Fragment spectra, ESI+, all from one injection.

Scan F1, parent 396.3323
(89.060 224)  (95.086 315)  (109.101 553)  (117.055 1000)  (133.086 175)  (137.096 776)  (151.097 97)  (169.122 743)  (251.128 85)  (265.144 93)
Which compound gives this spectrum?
Ion C20H46NO6+, likely [M+NH4]+ of C20H42O6; structure open. Likely class: Organooxygen compounds. RT 618 s.

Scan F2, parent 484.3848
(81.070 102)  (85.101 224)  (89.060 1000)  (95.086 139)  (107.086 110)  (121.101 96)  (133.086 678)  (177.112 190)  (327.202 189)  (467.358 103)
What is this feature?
Assigned ions: 89.060 C4H9O2+, 85.101 C6H13+. Ion C24H54NO8+, likely [M+NH4]+ of C24H50O8; structure open. Likely class: Organooxygen compounds. RT 622 s.
Ranked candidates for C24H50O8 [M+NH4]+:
  CCCCCCCCCCOCCOCCOCCOCCOCCOCCOCCO: 0.50
  something else: 0.50

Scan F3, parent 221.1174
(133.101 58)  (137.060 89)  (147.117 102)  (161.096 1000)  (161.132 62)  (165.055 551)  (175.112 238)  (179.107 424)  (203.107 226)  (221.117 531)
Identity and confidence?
Fragment formulas: 179.107 C11H15O2+, 175.112 C12H15O+, 165.055 C9H9O3+, 161.096 C11H13O+. Composition C13H17O3+; not identified further. RT 622 s.

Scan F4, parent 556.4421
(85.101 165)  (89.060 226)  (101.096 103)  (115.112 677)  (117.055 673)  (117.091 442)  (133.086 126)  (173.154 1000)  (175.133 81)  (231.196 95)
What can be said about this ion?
Assigned ions: 173.154 C10H21O2+, 115.112 C7H15O+. Ion C28H62NO9+, likely [M+NH4]+ of C28H58O9; structure open. Likely class: Organooxygen compounds. RT 631 s.
Ranked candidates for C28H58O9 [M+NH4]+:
  CCCCOCC(C)OCC(C)OCC(C)OCC(C)OCC(C)OCC(C)OCC(C)OCC(C)O: 0.10
  something else: 0.90

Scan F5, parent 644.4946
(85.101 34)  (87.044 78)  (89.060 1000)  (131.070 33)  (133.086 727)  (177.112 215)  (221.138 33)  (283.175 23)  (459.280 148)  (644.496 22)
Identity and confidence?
Peaks explained: 459.280 C20H43O11+, 177.112 C8H17O4+, 89.060 C4H9O2+. Level 3: related to the [M+NH4]+ ion of Polidocanol, CCCCCCCCCCCCOCCOCCOCCOCCOCCOCCOCCOCCOCCO, with +C2H4O (+44.0262 Da). So [M+NH4]+ of C32H66O11. Treat the relationship as a lead only. RT 631 s.

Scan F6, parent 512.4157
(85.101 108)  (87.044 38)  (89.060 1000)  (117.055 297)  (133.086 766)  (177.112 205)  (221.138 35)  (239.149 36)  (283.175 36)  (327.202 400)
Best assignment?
Main product ions: 327.202 C14H31O8+, 177.112 C8H17O4+, 117.055 C5H9O3+, 89.060 C4H9O2+. Ion C26H58NO8+, likely [M+NH4]+ of C26H54O8; structure open. Likely class: Organooxygen compounds. RT 634 s.
Ranked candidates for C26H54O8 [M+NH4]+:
  Dodecylheptaglycol, CCCCCCCCCCCCOCCOCCOCCOCCOCCOCCOCCO: 0.30
  CCCCCCCCCCC(C)OCCOCCOCCOCCOCCOCCOCCO (in silico): 0.05
  something else: 0.65

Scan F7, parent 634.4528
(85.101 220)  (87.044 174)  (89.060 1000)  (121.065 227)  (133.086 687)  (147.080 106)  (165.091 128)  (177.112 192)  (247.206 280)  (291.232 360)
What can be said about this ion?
Peaks explained: 291.232 C19H31O2+, 247.206 C17H27O+, 121.065 C8H9O+, 89.060 C4H9O2+. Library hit: Nonoxynol-9; C33H60O10; [M+NH4]+; C(COCCOCCOCCOc1ccc(CCCCCCCCC)cc1)OCCOCCOCCOCCOCCO. Compound class: Benzenoids > Phenol ethers. RT 637 s.

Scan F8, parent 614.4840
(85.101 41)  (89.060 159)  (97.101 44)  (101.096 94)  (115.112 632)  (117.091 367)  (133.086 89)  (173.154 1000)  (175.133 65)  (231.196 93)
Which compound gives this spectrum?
Assigned ions: 231.196 C13H27O3+, 173.154 C10H21O2+, 117.091 C6H13O2+, 115.112 C7H15O+, 101.096 C6H13O+, 89.060 C4H9O2+. Ion C31H68NO10+, likely [M+NH4]+ of C31H64O10; structure open. Likely class: Organooxygen compounds. RT 645 s.
Ranked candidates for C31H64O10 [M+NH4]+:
  CCCCOCC(C)OCC(C)OCC(C)OCC(C)OCC(C)OCC(C)OCC(C)OCC(C)OCC(C)O: 0.43
  CCCCOC(C)COC(C)COC(C)COC(C)COC(C)COC(C)COC(C)COC(C)COC(C)CO: 0.14
  something else: 0.43

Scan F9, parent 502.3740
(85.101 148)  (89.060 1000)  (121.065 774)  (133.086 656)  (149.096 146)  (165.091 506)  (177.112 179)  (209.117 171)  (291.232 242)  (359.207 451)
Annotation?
Fragment formulas: 359.207 C18H31O7+, 165.091 C10H13O2+, 121.065 C8H9O+. Composition C27H52NO7+; not identified further. Likely class: Benzene and substituted derivatives. RT 646 s.

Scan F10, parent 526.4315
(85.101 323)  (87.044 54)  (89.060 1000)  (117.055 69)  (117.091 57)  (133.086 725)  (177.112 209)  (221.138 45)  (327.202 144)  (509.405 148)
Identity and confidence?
Fragments: 509.405 C27H57O8+, 85.101 C6H13+. Ion C27H60NO8+, likely [M+NH4]+ of C27H56O8; structure open. Likely class: Organooxygen compounds. RT 648 s.
Ranked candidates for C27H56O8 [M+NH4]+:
  CCCCCCCCCCCCCOCCOCCOCCOCCOCCOCCOCCO: 0.19
  CCCCCCCCCCCC(C)OCCOCCOCCOCCOCCOCCOCCO (in silico): 0.10
  something else: 0.71

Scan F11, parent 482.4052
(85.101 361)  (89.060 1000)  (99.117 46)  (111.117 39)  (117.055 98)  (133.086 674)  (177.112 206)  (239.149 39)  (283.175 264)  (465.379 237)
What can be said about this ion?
Peaks explained: 465.379 C25H53O7+, 283.175 C12H27O7+, 85.101 C6H13+. Ion C25H56NO7+, likely [M+NH4]+ of C25H52O7; structure open. Likely class: Organooxygen compounds. RT 649 s.
Ranked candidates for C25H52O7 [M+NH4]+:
  CCCCCCCCCCCCCOCCOCCOCCOCCOCCOCCO: 0.30
  CC(C)CCCCCCCCCCOCCOCCOCCOCCOCCOCCO: 0.09
  something else: 0.61

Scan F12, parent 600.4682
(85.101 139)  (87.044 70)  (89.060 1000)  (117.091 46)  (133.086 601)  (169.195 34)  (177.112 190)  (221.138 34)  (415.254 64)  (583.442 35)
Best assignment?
Peaks explained: 177.112 C8H17O4+, 89.060 C4H9O2+, 85.101 C6H13+. C30H62O10, seen as [M+NH4]+. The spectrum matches Polidocanol, CCCCCCCCCCCCOCCOCCOCCOCCOCCOCCOCCOCCOCCO (MSI level 2). Chain, branch and double-bond positions are not determined. Class: Organic oxygen compounds > Organooxygen compounds. RT 650 s.

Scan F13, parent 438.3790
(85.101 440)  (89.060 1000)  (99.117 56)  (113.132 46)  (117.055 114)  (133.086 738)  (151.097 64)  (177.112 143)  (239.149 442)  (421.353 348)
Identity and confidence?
Assigned ions: 421.353 C23H49O6+, 239.149 C10H23O6+, 151.097 C6H15O4+, 117.055 C5H9O3+, 99.117 C7H15+, 85.101 C6H13+. Ion C23H52NO6+, likely [M+NH4]+ of C23H48O6; structure open. Likely class: Organooxygen compounds. RT 650 s.
Ranked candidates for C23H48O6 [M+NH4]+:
  2-[2-[2-[2-(2-tridecoxyethoxy)ethoxy]ethoxy]ethoxy]ethanol, CCCCCCCCCCCCCOCCOCCOCCOCCOCCO: 0.30
  something else: 0.70

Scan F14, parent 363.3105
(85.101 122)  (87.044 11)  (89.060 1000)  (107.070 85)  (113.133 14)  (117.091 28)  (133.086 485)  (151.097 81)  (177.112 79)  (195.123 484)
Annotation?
Fragments: 195.123 C8H19O5+, 151.097 C6H15O4+, 107.070 C4H11O3+, 85.101 C6H13+. Composition C20H43O5+; not identified further. Likely class: Organooxygen compounds. RT 654 s.

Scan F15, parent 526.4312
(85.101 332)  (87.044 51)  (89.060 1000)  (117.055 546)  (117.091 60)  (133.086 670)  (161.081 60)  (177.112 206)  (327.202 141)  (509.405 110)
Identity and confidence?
Peaks explained: 509.405 C27H57O8+, 327.202 C14H31O8+, 117.055 C5H9O3+, 85.101 C6H13+. Ion C27H60NO8+, likely [M+NH4]+ of C27H56O8; structure open. Likely class: Organooxygen compounds. RT 654 s.
Ranked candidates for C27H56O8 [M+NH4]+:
  CCCCCCCCCCCCCOCCOCCOCCOCCOCCOCCOCCO: 0.19
  CCCCCCCCCCCC(C)OCCOCCOCCOCCOCCOCCOCCO (in silico): 0.10
  something else: 0.71

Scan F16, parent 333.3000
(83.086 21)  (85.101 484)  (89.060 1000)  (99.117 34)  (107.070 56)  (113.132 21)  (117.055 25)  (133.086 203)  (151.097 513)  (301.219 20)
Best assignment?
Main product ions: 151.097 C6H15O4+, 107.070 C4H11O3+, 85.101 C6H13+. Composition C19H41O4+; not identified further. Likely class: Organooxygen compounds. RT 655 s.

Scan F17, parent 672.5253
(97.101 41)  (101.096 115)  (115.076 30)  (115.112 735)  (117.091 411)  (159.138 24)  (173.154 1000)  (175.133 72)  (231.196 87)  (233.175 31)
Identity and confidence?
Fragment formulas: 231.196 C13H27O3+, 175.133 C9H19O3+, 173.154 C10H21O2+, 117.091 C6H13O2+, 115.112 C7H15O+, 101.096 C6H13O+. Ion C34H74NO11+, likely [M+NH4]+ of C34H70O11; structure open. Likely class: Organooxygen compounds. RT 655 s.
Ranked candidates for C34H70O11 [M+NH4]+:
  CCCCOC(C)COC(C)COC(C)COC(C)COC(C)COC(C)COC(C)COC(C)COC(C)COC(C)CO: 0.15
  CCCCOCC(C)OCC(C)OCC(C)OCC(C)OCC(C)OCC(C)OCC(C)OCC(C)OCC(C)OCC(C)O (in silico): 0.12
  something else: 0.73

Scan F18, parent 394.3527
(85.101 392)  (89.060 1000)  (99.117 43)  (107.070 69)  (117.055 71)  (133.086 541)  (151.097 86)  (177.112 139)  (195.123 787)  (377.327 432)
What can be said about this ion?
Fragment formulas: 377.327 C21H45O5+, 195.123 C8H19O5+, 151.097 C6H15O4+, 85.101 C6H13+. Ion C21H48NO5+, likely [M+NH4]+ of C21H44O5; structure open. Likely class: Organooxygen compounds. RT 656 s.
Ranked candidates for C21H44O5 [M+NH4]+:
  2-[2-[2-(2-tridecoxyethoxy)ethoxy]ethoxy]ethanol, CCCCCCCCCCCCCOCCOCCOCCOCCO: 0.39
  2-[2-[2-[2-(11-methyldodecoxy)ethoxy]ethoxy]ethoxy]ethanol, CC(C)CCCCCCCCCCOCCOCCOCCOCCO: 0.11
  CCCCCCCCCC(C)CCOCCOCCOCCOCCO (in silico): 0.03
  something else: 0.47

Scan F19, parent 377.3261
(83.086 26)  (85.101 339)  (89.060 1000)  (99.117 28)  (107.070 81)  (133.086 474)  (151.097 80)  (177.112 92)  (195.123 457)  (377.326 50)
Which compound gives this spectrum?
Main product ions: 195.123 C8H19O5+, 151.097 C6H15O4+, 107.070 C4H11O3+, 85.101 C6H13+. Composition C21H45O5+; not identified further. Likely class: Organooxygen compounds. RT 657 s.

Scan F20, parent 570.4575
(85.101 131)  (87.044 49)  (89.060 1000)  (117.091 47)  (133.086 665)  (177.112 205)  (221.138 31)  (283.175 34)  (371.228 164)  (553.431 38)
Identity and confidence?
Fragment formulas: 177.112 C8H17O4+, 89.060 C4H9O2+. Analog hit: Polidocanol | CCCCCCCCCCCCOCCOCCOCCOCCOCCOCCOCCOCCOCCO | [M+NH4]+ | delta -30.0106 | -CH2O. So [M+NH4]+ of C29H60O9. The formula is firmer than the structure. RT 660 s.

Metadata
Source given for the study: environmental samples
Instrument: Q Exactive
Material: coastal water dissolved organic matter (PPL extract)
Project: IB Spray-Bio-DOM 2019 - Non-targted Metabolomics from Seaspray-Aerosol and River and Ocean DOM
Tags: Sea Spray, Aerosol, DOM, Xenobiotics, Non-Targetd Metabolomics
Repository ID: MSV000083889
